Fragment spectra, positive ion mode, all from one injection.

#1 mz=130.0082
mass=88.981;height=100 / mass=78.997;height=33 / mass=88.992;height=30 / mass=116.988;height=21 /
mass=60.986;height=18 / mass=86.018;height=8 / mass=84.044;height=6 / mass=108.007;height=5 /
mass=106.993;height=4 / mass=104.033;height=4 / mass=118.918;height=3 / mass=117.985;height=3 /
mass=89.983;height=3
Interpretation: No annotation. Retention time: 1676 s.

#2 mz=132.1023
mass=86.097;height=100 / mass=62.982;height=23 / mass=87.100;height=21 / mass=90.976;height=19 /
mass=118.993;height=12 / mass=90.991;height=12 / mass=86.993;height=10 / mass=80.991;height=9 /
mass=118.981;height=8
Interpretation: C6H14NO2+; most likely C6H13NO2 as [M+H]+. No structure assigned. Likely class: Carboxylic acids and derivatives. Retention time: 1765 s.
Annotated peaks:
  86.097 = C5H12N+ (CH2O2 lost)
Ranked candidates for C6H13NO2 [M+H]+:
  Leucine, CC(C)CC(N)C(=O)O 0.19
  Isoleucine, CCC(C)C(N)C(=O)O 0.04
  other 0.77

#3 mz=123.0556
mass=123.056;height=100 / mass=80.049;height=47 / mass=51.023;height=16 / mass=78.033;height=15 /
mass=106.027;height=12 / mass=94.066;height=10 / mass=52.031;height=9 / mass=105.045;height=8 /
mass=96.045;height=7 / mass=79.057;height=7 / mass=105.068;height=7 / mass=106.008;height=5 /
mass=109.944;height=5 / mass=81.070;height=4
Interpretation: C6H7N2O+; most likely C6H6N2O as [M+H]+. No structure assigned. Retention time: 1750 s.
Annotated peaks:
  51.023 = C4H3+ (C2H4N2O lost)
  78.033 = C5H4N+ (CH3NO lost)
  80.049 = C5H6N+ (HNCO lost)
  96.045 = C5H6NO+ (HCN lost)
  105.045 = C6H5N2+ (H2O lost)
  123.056 = C6H7N2O+ precursor
Ranked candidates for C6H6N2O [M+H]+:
  Nicotinamide, NC(=O)c1cccnc1 0.39
  Isonicotinamide, NC(=O)c1ccncc1 0.05
  other 0.56

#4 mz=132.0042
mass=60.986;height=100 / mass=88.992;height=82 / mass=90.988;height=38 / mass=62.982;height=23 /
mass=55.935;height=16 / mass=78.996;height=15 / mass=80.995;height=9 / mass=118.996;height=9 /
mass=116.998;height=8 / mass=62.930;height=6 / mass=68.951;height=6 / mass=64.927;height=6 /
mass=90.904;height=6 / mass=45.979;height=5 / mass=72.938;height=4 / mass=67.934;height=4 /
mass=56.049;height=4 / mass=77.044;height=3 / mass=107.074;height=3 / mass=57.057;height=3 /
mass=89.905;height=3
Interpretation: No annotation. Retention time: 1664 s.

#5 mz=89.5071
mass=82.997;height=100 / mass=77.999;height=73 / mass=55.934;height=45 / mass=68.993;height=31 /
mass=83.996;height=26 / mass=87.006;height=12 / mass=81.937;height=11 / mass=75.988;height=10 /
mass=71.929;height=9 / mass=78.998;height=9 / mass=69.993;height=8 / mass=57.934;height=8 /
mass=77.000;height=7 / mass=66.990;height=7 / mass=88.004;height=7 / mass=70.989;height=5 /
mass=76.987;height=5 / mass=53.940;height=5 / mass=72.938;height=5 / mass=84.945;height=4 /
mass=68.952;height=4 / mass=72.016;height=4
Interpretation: No confident match or formula. Retention time: 1661 s.

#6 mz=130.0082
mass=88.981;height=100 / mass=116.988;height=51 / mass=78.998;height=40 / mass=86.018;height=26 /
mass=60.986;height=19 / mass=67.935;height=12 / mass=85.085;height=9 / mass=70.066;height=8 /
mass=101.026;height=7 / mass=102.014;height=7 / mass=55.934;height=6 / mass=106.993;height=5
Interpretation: No confident match or formula. Retention time: 1702 s.

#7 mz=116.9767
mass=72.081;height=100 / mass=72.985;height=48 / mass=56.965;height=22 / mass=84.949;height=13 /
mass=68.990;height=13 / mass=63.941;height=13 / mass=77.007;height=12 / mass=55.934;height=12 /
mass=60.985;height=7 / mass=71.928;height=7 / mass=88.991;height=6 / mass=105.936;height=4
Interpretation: Not annotated. Retention time: 1764 s.

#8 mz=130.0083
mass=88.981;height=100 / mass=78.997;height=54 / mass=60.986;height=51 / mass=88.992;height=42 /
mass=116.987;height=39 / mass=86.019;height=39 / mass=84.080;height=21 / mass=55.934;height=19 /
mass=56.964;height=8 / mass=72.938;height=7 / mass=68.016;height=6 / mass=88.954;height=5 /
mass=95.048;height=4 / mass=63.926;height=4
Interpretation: Not annotated. Retention time: 1739 s.

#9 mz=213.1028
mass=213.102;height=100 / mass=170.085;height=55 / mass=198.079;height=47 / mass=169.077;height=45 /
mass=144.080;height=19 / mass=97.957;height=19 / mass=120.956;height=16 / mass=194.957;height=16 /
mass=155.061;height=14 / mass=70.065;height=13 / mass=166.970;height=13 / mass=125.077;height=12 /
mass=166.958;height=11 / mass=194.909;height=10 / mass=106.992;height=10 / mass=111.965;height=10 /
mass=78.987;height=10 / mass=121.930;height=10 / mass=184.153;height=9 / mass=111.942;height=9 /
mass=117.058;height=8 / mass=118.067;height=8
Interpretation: C13H13N2O+; most likely C13H12N2O as [M+H]+. No structure assigned. Retention time: 1749 s.
Annotated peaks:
  70.065 = C4H8N+
  117.058 = C8H7N+•
  144.080 = C10H10N+ (C3H3NO lost)
  155.061 = C10H7N2+ (C3H6O lost)
  169.077 = C11H9N2+ (C2H4O lost)
  170.085 = C11H10N2+•
  198.079 = C12H10N2O+•
  213.102 = C13H13N2O+ precursor
Ranked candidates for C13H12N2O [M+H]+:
  Harmine, COc1ccc2c(c1)[nH]c1c(C)nccc12 0.26
  6-Methoxyharman, COc1ccc2[nH]c3c(C)nccc3c2c1 0.07
  other 0.67

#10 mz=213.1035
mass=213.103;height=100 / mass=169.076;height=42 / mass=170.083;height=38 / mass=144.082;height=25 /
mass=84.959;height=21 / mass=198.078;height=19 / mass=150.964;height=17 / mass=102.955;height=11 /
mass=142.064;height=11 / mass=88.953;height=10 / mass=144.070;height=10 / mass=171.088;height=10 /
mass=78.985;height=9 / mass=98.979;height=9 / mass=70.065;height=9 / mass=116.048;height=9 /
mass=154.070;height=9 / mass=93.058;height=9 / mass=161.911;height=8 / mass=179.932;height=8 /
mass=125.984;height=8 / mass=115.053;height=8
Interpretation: Not annotated. Retention time: 1734 s.

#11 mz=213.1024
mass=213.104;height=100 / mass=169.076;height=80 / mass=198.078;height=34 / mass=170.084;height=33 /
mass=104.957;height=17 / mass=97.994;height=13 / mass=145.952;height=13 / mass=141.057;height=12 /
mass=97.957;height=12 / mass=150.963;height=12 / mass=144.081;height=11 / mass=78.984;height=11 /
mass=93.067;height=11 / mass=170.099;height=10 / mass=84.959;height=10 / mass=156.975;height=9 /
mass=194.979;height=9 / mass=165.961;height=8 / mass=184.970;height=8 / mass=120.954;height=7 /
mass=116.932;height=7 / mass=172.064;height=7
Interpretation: No confident match or formula. Retention time: 1760 s.

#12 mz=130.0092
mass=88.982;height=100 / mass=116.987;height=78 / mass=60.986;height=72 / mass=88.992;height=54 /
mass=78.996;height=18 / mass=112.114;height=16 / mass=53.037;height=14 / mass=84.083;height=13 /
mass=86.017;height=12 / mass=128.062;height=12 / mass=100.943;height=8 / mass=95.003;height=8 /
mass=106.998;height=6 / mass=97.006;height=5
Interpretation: Unassigned. Retention time: 1693 s.

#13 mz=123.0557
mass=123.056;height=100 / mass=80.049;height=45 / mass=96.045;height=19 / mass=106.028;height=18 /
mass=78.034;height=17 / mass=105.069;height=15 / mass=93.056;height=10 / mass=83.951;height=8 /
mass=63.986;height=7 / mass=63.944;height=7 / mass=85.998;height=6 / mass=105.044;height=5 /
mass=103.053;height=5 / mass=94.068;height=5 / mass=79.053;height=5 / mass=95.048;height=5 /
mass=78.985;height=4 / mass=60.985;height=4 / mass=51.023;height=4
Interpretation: C6H7N2O+; most likely C6H6N2O as [M+H]+. No structure assigned. Retention time: 1775 s.
Annotated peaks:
  51.023 = C4H3+ (C2H4N2O lost)
  78.034 = C5H4N+ (CH3NO lost)
  80.049 = C5H6N+ (HNCO lost)
  96.045 = C5H6NO+ (HCN lost)
  105.044 = C6H5N2+ (H2O lost)
  106.028 = C6H4NO+ (NH3 lost)
  123.056 = C6H7N2O+ precursor
Ranked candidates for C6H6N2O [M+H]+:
  Nicotinamide, NC(=O)c1cccnc1 0.39
  Isonicotinamide, NC(=O)c1ccncc1 0.04
  other 0.57

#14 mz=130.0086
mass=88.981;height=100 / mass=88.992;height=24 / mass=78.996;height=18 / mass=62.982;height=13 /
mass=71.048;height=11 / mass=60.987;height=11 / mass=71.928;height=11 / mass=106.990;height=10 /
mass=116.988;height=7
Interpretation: Not annotated. Retention time: 1712 s.

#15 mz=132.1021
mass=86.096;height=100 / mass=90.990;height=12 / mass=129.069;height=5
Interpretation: Composition C6H14NO2+; not identified further. May be an in-source fragment. Retention time: 1790 s.
Annotated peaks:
  86.096 = C5H12N+ (CH2O2 lost)

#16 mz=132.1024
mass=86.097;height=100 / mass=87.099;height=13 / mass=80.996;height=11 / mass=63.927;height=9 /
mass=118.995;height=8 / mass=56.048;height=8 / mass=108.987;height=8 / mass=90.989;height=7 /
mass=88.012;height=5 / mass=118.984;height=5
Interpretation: Composition C6H14NO2+; not identified further. May be an in-source fragment. Retention time: 1785 s.
Annotated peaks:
  86.097 = C5H12N+ (CH2O2 lost)

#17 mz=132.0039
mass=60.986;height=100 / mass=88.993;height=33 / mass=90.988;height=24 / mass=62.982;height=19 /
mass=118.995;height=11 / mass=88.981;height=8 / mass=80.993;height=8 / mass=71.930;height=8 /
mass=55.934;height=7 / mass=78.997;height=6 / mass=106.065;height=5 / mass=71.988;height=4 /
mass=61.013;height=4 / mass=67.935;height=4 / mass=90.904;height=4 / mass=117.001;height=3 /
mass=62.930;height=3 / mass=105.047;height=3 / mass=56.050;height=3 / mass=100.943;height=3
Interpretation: Unknown. Retention time: 1677 s.

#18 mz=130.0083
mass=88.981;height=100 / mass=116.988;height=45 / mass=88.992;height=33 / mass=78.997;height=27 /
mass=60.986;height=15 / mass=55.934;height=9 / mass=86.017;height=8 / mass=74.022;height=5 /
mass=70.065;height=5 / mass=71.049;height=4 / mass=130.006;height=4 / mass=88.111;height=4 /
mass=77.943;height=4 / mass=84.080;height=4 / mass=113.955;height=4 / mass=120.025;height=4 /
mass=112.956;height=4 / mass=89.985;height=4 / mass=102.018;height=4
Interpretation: Unassigned. Retention time: 1678 s.

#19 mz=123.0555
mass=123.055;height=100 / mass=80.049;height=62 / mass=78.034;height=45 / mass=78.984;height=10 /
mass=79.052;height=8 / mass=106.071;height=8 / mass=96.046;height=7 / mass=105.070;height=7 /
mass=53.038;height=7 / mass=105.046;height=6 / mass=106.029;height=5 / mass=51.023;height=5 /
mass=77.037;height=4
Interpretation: Putatively Nicotinamide (C6H6N2O, [M+H]+): N=C(O)c1cccnc1. (Organoheterocyclic compounds / Pyridines and derivatives). Retention time: 1776 s.
Annotated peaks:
  51.023 = C4H3+ (C2H4N2O lost)
  53.038 = C4H5+ (C2H2N2O lost)
  78.034 = C5H4N+ (CH3NO lost)
  80.049 = C5H6N+ (HNCO lost)
  105.046 = C6H5N2+ (H2O lost)
  106.029 = C6H4NO+ (NH3 lost)
  123.055 = C6H7N2O+ precursor

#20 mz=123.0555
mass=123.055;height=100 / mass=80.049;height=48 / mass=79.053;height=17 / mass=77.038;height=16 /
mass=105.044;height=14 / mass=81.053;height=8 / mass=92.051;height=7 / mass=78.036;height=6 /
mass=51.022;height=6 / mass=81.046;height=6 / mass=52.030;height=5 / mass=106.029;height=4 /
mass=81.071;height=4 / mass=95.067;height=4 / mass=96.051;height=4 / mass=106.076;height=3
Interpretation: C6H7N2O+; most likely C6H6N2O as [M+H]+. No structure assigned. Retention time: 1776 s.
Annotated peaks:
  80.049 = C5H6N+ (HNCO lost)
  81.046 = C4H5N2+ (C2H2O lost)
  105.044 = C6H5N2+ (H2O lost)
  106.029 = C6H4NO+ (NH3 lost)
  123.055 = C6H7N2O+ precursor
Ranked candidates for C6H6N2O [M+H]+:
  Isonicotinamide, NC(=O)c1ccncc1 0.19
  4H-pyrrolo[1,2-e][1,2,5]oxadiazine, C1=NOc2cccn2C1 0.06
  Nicotinamide, NC(=O)c1cccnc1 0.05
  other 0.70

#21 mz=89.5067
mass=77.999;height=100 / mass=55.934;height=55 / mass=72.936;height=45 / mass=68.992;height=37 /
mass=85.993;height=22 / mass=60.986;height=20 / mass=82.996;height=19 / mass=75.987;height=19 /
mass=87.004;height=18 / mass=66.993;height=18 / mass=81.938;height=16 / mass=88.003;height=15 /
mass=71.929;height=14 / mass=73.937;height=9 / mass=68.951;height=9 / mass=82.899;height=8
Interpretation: Not annotated. Retention time: 1676 s.

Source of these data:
Source: Pseudomonas aeruginosa
Instrument: timsTOF Pro
Preparation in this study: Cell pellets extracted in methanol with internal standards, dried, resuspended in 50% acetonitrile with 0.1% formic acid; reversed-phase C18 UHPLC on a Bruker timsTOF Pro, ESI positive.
Strain: isolate ESP027
Medium: LB medium
Material: bacterial cell pellet
Extract: methanol
Method: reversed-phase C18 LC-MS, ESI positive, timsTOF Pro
Time: grown to OD600 about 2
Dataset: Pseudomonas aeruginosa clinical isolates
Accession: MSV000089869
